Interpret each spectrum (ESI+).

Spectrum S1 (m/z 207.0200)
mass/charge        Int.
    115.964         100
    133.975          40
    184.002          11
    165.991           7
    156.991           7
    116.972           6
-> Unassigned. tR 8.6 min.

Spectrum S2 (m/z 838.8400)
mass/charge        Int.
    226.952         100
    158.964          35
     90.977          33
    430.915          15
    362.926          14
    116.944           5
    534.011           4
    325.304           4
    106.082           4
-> No confident match or formula. tR 11.8 min.

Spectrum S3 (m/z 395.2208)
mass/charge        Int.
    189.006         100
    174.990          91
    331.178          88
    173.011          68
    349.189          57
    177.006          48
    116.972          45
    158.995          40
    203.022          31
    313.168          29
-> No confident match or formula. tR 8.2 min.

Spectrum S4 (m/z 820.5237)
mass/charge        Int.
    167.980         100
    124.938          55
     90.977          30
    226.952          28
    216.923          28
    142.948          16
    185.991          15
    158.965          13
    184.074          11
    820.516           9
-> No annotation. tR 11.8 min.

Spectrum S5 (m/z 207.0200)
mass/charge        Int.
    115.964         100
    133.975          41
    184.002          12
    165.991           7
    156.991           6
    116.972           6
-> No confident match or formula. tR 8.1 min.

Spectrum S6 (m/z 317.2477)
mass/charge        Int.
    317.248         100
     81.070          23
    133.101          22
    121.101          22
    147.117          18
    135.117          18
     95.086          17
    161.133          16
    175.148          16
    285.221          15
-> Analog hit: FA 20:5 ethyl ester | [M+H]+ | delta -14.0157 | -CH2. 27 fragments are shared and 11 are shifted. Likely C21H32O2, observed as [M+H]+. Suggests one CH2 fewer (demethylated form or lower homolog). Treat the relationship as a lead only. tR 8.4 min.

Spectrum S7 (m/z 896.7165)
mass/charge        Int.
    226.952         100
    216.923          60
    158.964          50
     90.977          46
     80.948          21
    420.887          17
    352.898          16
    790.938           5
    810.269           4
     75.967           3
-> Not annotated. tR 11.8 min.

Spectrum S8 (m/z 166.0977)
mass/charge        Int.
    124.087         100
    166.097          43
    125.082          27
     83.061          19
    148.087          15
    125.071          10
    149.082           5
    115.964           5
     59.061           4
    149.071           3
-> Peaks explained: 124.087 C6H10N3+, 83.061 C4H7N2+. Likely formula C8H11N3O ([M+H]+, ion C8H12N3O+). (p = 0.88). tR 11.8 min.
Ranked candidates for C8H11N3O [M+H]+: N-(2,5-dimethylpyrimidin-4-yl)acetamide, CC(=O)Nc1nc(C)ncc1C (in silico): 0.09; CC(=O)Nc1cnc(C)nc1C (in silico): 0.04; CC(=O)Nc1nc(C)cnc1C (in silico): 0.04; not listed: 0.83

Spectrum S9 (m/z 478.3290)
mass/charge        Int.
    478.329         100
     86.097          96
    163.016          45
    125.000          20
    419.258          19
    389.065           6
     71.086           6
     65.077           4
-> Ion formula C24H49NO6P+; adduct and structure open. Likely class: Glycerophospholipids. (p = 1.00). tR 9.1 min.

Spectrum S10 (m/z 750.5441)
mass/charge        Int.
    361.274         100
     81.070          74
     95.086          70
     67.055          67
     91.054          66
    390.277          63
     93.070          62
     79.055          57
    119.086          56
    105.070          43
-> Main product ions: 361.274 C23H37O3+, 95.086 C7H11+, 81.070 C6H9+, 67.055 C5H7+. Ion formula C43H77NO7P+; adduct and structure open. Likely class: Glycerophospholipids. (p = 0.96). tR 8.6 min.

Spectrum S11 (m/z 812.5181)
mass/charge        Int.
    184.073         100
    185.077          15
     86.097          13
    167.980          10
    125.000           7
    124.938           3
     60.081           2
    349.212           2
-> No confident match or formula. tR 11.7 min.

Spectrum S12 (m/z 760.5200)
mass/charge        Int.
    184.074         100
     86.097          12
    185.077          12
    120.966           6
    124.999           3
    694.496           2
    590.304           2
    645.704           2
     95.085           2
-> Not annotated. tR 9.1 min.

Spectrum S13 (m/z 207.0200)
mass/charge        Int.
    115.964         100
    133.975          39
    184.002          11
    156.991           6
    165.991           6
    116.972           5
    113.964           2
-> Not annotated. tR 9.1 min.

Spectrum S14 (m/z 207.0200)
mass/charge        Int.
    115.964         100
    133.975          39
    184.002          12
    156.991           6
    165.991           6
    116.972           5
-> Not annotated. tR 9.6 min.

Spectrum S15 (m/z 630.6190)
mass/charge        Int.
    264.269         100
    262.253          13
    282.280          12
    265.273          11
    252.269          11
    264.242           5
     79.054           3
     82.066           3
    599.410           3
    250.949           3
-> Peaks explained: 264.269 C18H34N+, 262.253 C18H32N+. Fragments are those of a ceramide. Mass fits Cer 18:1;O2/24:1, C42H81NO3, as [M+H-H2O]+. tR 8.5 min.

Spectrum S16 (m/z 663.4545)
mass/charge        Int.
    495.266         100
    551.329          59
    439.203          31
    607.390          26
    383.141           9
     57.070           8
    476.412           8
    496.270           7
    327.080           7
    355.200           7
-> Tris(2,4-di-tert-butylphenyl)phosphate, C42H63O4P, [M+H]+, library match (level 2). SMILES CC(C)(C)c1ccc(OP(=O)(Oc2ccc(C(C)(C)C)cc2C(C)(C)C)Oc2ccc(C(C)(C)C)cc2C(C)(C)C)c(C(C)(C)C)c1 No standard was run, so an isomer is possible. Belongs to Organic acids and derivatives > Organic phosphoric acids and derivatives. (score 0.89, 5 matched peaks). tR 10.5 min.

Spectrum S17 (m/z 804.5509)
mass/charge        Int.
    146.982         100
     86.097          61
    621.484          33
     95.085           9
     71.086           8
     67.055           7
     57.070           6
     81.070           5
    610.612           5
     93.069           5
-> Main product ions: 146.982 C2H5NaO4P+, 95.085 C7H11+, 86.097 C5H12N+, 71.086 C5H11+. Likely formula C44H80NO8P ([M+Na]+, ion C44H80NNaO8P+). Likely class: Glycerophospholipids. (p = 0.91). tR 9.3 min.

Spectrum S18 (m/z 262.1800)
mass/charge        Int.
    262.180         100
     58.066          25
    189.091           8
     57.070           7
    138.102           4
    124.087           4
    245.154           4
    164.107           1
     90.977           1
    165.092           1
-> Ion formula C16H24NO2+; adduct and structure open. (p = 1.00). tR 11.8 min.

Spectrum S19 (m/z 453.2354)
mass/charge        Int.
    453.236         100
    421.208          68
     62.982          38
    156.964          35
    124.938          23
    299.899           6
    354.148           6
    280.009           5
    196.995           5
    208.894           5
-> Unassigned. tR 8.3 min.

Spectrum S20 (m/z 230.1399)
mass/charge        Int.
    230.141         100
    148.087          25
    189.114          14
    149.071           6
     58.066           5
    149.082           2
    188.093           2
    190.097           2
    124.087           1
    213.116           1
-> Ion formula C12H16N5+; adduct and structure open. Likely class: Diazines. (p = 1.00). tR 11.8 min.

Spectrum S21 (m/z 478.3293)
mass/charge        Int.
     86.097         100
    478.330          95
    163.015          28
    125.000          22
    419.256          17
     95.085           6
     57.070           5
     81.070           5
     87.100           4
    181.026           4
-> Main product ions: 163.015 C5H8O4P+, 86.097 C5H12N+. [M+H-H2O]+ of LPC 16:0, C24H50NO7P. (p = 0.94). tR 11.8 min.

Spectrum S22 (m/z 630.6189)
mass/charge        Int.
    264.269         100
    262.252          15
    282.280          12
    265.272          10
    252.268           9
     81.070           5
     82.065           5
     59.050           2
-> ceramide; Cer 18:1;O2/24:1; C42H81NO3; [M+H-H2O]+. tR 9.0 min.

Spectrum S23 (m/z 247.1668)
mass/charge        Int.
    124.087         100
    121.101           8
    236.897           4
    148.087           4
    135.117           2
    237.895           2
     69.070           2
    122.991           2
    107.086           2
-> Ion formula C12H19N6+; adduct and structure open. (p = 0.98). tR 8.3 min.

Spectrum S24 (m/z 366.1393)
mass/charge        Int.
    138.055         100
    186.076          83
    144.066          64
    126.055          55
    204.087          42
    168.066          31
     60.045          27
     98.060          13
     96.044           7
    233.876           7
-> Fragments: 186.076 C8H12NO4+, 144.066 C6H10NO3+, 138.055 C7H8NO2+, 126.055 C6H8NO2+. Ion formula C14H24NO10+; adduct and structure open. Likely class: Organooxygen compounds. (p = 1.00). tR 11.9 min.

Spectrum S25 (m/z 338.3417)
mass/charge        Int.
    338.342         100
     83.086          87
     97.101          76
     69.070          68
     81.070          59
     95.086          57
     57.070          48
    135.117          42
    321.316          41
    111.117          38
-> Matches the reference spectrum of FA 22:1 amide: C22H43NO, ion [M+H]+. Double-bond position and branching are not determined. (fatty acid amide). tR 8.6 min.

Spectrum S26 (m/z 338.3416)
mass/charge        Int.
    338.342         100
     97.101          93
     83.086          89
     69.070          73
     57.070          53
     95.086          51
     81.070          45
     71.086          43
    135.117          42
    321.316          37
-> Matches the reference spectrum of FA 22:1 amide: C22H43NO, ion [M+H]+. Class: fatty acid amide. tR 9.6 min.

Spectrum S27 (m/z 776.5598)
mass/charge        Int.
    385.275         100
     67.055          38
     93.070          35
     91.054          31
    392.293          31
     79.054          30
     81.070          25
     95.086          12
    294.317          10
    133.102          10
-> Ion formula C45H79NO7P+; adduct and structure open. Likely class: Glycerophospholipids. (p = 0.99). tR 9.5 min.

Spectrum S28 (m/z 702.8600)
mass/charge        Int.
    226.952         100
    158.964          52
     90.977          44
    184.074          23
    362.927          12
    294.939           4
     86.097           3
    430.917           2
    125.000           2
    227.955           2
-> Unassigned. tR 11.8 min.

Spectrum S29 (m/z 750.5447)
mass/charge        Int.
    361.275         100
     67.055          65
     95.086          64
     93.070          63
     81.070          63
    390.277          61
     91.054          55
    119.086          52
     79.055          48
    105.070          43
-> Tentative: PE O-38:6 (C43H76NO7P, [M+H]+). Only the total of carbons and double bonds is known. Compound class: ether phosphatidylethanolamine. tR 8.1 min.

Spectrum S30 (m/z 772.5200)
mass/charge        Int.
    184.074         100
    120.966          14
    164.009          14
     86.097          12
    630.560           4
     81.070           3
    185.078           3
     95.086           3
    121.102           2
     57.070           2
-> Not annotated. tR 8.5 min.

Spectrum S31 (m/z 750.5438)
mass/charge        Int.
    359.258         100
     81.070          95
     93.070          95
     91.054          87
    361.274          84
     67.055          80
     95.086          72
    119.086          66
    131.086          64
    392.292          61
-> Ion formula C43H77NO7P+; adduct and structure open. Likely class: Glycerophospholipids. (p = 0.96). tR 9.1 min.

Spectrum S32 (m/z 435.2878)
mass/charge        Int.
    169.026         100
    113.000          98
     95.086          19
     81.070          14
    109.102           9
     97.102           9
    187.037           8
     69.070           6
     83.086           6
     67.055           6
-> Likely formula C22H43O6P ([M+H]+, ion C22H44O6P+). (p = 0.98). tR 8.1 min.
Ranked candidates for C22H43O6P [M+H]+: CCCCCCCCC=CCCCCCCC=COCC(O)COP(=O)(O)OC (in silico): 0.15; not listed: 0.85

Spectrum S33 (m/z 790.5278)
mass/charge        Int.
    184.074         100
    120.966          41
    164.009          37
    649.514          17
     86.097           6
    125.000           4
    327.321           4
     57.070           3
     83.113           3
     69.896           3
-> Not annotated. tR 9.3 min.

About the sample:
Source: Mus musculus
Acquired on: Q Exactive
Study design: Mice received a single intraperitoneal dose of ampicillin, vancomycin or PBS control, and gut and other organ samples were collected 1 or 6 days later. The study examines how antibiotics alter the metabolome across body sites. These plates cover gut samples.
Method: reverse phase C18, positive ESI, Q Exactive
Extract: methanol-water (1:1)
Dataset: ABX 3D Mouse Plates 1-16
Tags: 3DMouse
MassIVE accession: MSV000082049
